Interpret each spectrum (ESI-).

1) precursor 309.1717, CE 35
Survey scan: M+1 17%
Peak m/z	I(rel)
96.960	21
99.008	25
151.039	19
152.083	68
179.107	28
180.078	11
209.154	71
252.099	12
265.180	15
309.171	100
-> Composition C17H25O5-; not identified further. RT 9.7 min.
Peak assignments: 309.171: C17H25O5- precursor; 265.180: C16H25O3- loss of CO2; 252.099: C13H16O5-•; 209.154: C13H21O2- loss of C4H4O3; 180.078: C10H12O3-•; 179.107: C11H15O2- loss of C6H10O3; 152.083: C9H12O2-•; 151.039: C8H7O3- loss of C9H18O2; 99.008: C4H3O3-

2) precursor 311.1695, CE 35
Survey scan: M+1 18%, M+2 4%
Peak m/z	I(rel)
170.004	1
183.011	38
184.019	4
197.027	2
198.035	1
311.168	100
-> Composition C17H27O3S-; not identified further. RT 9.7 min.
Peak assignments: 311.168: C17H27O3S- precursor; 197.027: C9H9O3S- loss of C8H18; 183.011: C8H7O3S- loss of C9H20

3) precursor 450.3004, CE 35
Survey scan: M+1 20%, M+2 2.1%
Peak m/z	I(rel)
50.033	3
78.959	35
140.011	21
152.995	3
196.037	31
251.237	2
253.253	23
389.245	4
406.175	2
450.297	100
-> Composition C22H45NO6P-; not identified further. RT 9.8 min.
Peak assignments: 450.297: C22H45NO6P- precursor; 389.245: C20H38O5P- loss of C2H7NO; 253.253: C17H33O- loss of C5H12NO5P; 251.237: C17H31O- loss of C5H14NO5P; 196.037: C5H11NO5P-; 152.995: C3H6O5P-; 140.011: C2H7NO4P-; 78.959: O3P-

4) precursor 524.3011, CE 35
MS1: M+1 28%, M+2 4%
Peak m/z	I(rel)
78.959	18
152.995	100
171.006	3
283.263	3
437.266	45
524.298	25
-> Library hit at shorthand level: LPS 18:0 | C24H48NO9P | [M-H]-. The spectrum gives chain length, not branching or attachment site. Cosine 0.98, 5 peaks. RT 9.7 min.
Peak assignments: 524.298: C24H47NO9P- precursor; 437.266: C21H42O7P- loss of C3H5NO2; 283.263: C18H35O2-; 171.006: C3H8O6P-; 152.995: C3H6O5P-; 78.959: O3P-

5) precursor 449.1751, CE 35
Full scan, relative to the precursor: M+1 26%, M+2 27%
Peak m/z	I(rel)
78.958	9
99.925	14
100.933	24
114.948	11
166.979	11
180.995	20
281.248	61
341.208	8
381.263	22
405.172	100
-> No confident match or formula. RT 9.7 min.

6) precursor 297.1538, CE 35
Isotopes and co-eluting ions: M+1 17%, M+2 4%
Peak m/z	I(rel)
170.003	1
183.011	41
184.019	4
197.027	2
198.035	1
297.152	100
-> Likely formula C16H26O3S ([M-H]-, ion C16H25O3S-). RT 9.8 min.
Peak assignments: 297.152: C16H25O3S- precursor; 197.027: C9H9O3S- loss of C7H16; 184.019: C8H8O3S-•; 183.011: C8H7O3S- loss of C8H18
Possible structures for C16H26O3S [M-H]- (probability): 4-decan-3-ylbenzenesulfonic acid, CCCCCCCC(CC)c1ccc(S(=O)(=O)O)cc1 0.19; 4-decan-2-ylbenzenesulfonic acid, CCCCCCCCC(C)c1ccc(S(=O)(=O)O)cc1 0.07; 4-decylbenzenesulfonic acid, CCCCCCCCCCc1ccc(S(=O)(=O)O)cc1 0.05; 4-decan-5-ylbenzenesulfonic acid, CCCCCC(CCCC)c1ccc(S(=O)(=O)O)cc1 0.04; C10-LAS, CCCCCCC(CCC)c1ccc(S(=O)(=O)O)cc1 0.04; other 0.61

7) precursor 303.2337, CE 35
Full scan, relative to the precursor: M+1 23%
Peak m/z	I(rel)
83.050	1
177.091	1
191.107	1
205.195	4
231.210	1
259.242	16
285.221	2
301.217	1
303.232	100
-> Level 3: C20H32O2 | [M-H]- | FA 20:4 or isomer. The chain is known only by its carbons and double bonds. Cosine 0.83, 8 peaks. RT 9.7 min.
Peak assignments: 303.232: C20H31O2- precursor; 285.221: C20H29O- loss of H2O; 259.242: C19H31- loss of CO2; 231.210: C17H27- loss of C3H4O2; 205.195: C15H25- loss of C5H6O2; 191.107: C12H15O2- loss of C8H16; 177.091: C11H13O2- loss of C9H18; 83.050: C5H7O-

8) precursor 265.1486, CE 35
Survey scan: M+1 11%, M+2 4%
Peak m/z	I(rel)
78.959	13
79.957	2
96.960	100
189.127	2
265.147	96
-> Dodecyl sulfate, CCCCCCCCCCCCOS(=O)(=O)O or a close isomer (C12H26O4S, [M-H]-). RT 9.7 min.
Peak assignments: 265.147: C12H25O4S- precursor; 96.960: HO4S- loss of C12H24
Possible structures for C12H26O4S [M-H]- (probability): Dodecyl sulfate, CCCCCCCCCCCCOS(=O)(=O)O 0.90; other 0.10

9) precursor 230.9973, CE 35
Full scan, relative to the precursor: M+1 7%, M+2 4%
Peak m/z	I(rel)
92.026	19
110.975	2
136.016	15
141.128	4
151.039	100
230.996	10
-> Likely formula C8H8O6S ([M-H]-, ion C8H7O6S-). RT 9.7 min.
Peak assignments: 230.996: C8H7O6S- precursor; 151.039: C8H7O3- loss of SO3; 136.016: C7H4O3-•; 92.026: C6H4O-•
Possible structures for C8H8O6S [M-H]- (probability): methyl-4-hydroxybenzoate O-sulfate, COC(=O)c1ccc(OS(=O)(=O)O)cc1 0.49; Vanillin-4-sulfate, COc1cc(C=O)ccc1OS(=O)(=O)O 0.04; COC(=O)c1cccc(OS(=O)(=O)O)c1 (in silico) 0.03; other 0.44

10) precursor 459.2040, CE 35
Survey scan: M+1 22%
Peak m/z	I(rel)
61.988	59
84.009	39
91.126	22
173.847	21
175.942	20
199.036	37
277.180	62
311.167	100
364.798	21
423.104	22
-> No annotation. RT 9.7 min.

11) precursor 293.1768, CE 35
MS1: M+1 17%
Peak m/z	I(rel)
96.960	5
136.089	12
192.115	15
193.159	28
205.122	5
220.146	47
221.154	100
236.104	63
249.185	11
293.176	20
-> Unassigned. RT 9.7 min.

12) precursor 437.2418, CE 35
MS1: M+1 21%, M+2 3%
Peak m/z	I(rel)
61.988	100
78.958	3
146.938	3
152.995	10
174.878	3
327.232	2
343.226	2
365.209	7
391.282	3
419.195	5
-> Unknown. RT 9.7 min.

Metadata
Source: Homo sapiens
Acquired on: Thermo Fusion Tribrid Orbitrap
Material: colon biopsy
Clinical group: ulcerative colitis
Treatment: before FMT-AID
Sample: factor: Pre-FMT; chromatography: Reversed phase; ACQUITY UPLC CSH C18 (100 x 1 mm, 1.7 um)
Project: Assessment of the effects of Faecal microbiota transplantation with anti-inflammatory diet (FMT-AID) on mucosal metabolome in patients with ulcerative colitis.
